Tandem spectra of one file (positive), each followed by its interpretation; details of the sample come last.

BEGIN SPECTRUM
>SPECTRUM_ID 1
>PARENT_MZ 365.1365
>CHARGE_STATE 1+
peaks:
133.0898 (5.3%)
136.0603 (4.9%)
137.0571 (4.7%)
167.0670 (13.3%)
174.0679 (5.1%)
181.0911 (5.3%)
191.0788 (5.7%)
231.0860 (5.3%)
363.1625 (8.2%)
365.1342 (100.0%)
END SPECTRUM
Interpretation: Ion formula C20H22NaO5+; adduct and structure open. Another ion of the same compound would help confirm this. Observed at 133 s.
Peak assignments: 365.1342 C20H22NaO5+ precursor; 167.0670 C7H12NaO3+ (loss of C13H10O2)

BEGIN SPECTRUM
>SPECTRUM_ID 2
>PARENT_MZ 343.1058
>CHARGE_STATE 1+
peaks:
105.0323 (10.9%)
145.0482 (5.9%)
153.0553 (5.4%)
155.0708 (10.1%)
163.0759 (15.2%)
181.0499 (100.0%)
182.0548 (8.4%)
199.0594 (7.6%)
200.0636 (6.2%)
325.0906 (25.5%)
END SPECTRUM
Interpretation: Ion formula C15H19O9+; adduct and structure open. Observed at 169 s.
Peak assignments: 325.0906 C15H17O8+ (loss of H2O); 199.0594 C9H11O5+ (loss of C6H8O4); 181.0499 C9H9O4+ (loss of C6H10O5); 163.0759 C10H11O2+ (loss of C5H8O7); 155.0708 C8H11O3+ (loss of C7H8O6); 153.0553 C8H9O3+ (loss of C7H10O6); 145.0482 C6H9O4+ (loss of C9H10O5); 105.0323 C7H5O+

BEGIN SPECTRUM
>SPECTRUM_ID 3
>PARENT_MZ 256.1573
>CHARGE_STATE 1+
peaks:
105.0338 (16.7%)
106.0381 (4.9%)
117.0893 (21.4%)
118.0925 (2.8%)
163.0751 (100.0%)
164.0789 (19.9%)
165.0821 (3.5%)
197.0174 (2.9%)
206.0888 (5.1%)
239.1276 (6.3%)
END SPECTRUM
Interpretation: C13H22NO4+; most likely C13H18O4 as [M+NH4]+. No structure assigned. Class: Benzene and substituted derivatives. Observed at 243 s.
Possible structures for C13H18O4 [M+NH4]+ (probability): 28% 1-(2-hydroxypropoxy)propan-2-yl benzoate, CC(O)COCC(C)OC(=O)c1ccccc1; 9% 1-(1-hydroxypropan-2-yloxy)propan-2-yl benzoate, CC(CO)OCC(C)OC(=O)c1ccccc1; 7% 2-(2-hydroxypropoxy)propyl benzoate, CC(O)COC(C)COC(=O)c1ccccc1; 3% 2-(1-hydroxypropan-2-yloxy)propyl benzoate, CC(CO)OC(C)COC(=O)c1ccccc1; 53% none of these
Peak assignments: 239.1276 C13H19O4+ (loss of NH3); 163.0751 C10H11O2+ (loss of C3H11NO2); 117.0893 C6H13O2+ (loss of C7H9NO2); 105.0338 C7H5O+ (loss of C6H17NO3)

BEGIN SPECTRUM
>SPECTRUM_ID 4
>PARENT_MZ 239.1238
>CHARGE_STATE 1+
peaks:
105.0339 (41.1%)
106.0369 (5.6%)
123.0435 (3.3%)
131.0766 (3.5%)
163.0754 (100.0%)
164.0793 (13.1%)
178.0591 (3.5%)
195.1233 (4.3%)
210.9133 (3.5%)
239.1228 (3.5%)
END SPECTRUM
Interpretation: C13H19O4+; most likely C13H18O4 as [M+H]+. No structure assigned. Class: Benzene and substituted derivatives. Observed at 245 s.
Possible structures for C13H18O4 [M+H]+ (probability): 30% 1-(2-hydroxypropoxy)propan-2-yl benzoate, CC(O)COCC(C)OC(=O)c1ccccc1; 12% 3-(3-hydroxypropoxy)propyl benzoate, O=C(OCCCOCCCO)c1ccccc1; 6% 2-(2-hydroxypropoxy)propyl benzoate, CC(O)COC(C)COC(=O)c1ccccc1; 6% 1-(1-hydroxypropan-2-yloxy)propan-2-yl benzoate, CC(CO)OCC(C)OC(=O)c1ccccc1; 3% 2-(1-hydroxypropan-2-yloxy)propyl benzoate, CC(CO)OC(C)COC(=O)c1ccccc1; 43% none of these
Peak assignments: 163.0754 C10H11O2+ (loss of C3H8O2); 105.0339 C7H5O+ (loss of C6H14O3)

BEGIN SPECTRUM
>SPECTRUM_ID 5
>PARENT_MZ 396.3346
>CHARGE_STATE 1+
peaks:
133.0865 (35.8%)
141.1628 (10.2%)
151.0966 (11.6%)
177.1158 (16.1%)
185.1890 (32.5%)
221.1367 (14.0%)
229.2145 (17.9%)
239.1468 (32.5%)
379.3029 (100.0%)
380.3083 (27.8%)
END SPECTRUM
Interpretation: C20H46NO6+; most likely C20H42O6 as [M+NH4]+. No structure assigned. Class: Organooxygen compounds. Observed at 354 s.
Possible structures for C20H42O6 [M+NH4]+ (probability): 35% 2-[2-[2-[2-(2-decoxyethoxy)ethoxy]ethoxy]ethoxy]ethanol, CCCCCCCCCCOCCOCCOCCOCCOCCO; 11% CC(C)CCCCCCCOCCOCCOCCOCCOCCO; 5% CCCCCCC(C)CCOCCOCCOCCOCCOCCO; 5% CCCCC(C)CCCCOCCOCCOCCOCCOCCO; 5% CCCCCCCC(C)COCCOCCOCCOCCOCCO; 39% none of these
Peak assignments: 379.3029 C20H43O6+ (loss of NH3); 239.1468 C10H23O6+ (loss of C10H23N); 185.1890 C12H25O+; 151.0966 C6H15O4+; 141.1628 C10H21+; 133.0865 C6H13O3+

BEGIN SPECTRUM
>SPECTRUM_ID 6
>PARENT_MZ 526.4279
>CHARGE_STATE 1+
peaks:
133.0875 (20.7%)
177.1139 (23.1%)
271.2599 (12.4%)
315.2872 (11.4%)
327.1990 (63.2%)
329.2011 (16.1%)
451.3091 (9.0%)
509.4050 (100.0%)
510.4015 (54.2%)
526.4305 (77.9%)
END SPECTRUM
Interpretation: Ion formula C27H60NO8+; adduct and structure open. Class: Organooxygen compounds. Observed at 413 s.
Peak assignments: 526.4305 C27H60NO8+ precursor; 510.4015 C26H56NO8+ (loss of CH4); 509.4050 C27H57O8+ (loss of NH3); 327.1990 C14H31O8+ (loss of C13H29N); 271.2599 C17H35O2+

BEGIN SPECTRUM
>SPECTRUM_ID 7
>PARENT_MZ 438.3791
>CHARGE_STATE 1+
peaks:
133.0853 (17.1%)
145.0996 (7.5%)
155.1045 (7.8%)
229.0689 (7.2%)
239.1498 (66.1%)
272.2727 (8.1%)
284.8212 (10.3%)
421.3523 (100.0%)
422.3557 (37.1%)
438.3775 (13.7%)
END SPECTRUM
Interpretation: C23H52NO6+; most likely C23H48O6 as [M+NH4]+. No structure assigned. Observed at 421 s.
Possible structures for C23H48O6 [M+NH4]+ (probability): 37% 2-[2-[2-[2-(2-tridecoxyethoxy)ethoxy]ethoxy]ethoxy]ethanol, CCCCCCCCCCCCCOCCOCCOCCOCCOCCO; 3% CCCCCCCCCCC(C)COCCOCCOCCOCCOCCO (in silico); 60% none of these
Peak assignments: 438.3775 C23H52NO6+ precursor; 421.3523 C23H49O6+ (loss of NH3); 155.1045 C9H15O2+; 145.0996 C11H13+

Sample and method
Species: Homo sapiens
Acquired on: maXis
Study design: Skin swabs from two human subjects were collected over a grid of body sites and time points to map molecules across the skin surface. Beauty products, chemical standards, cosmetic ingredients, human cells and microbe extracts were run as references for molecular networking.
This injection: material: skin swab
Title: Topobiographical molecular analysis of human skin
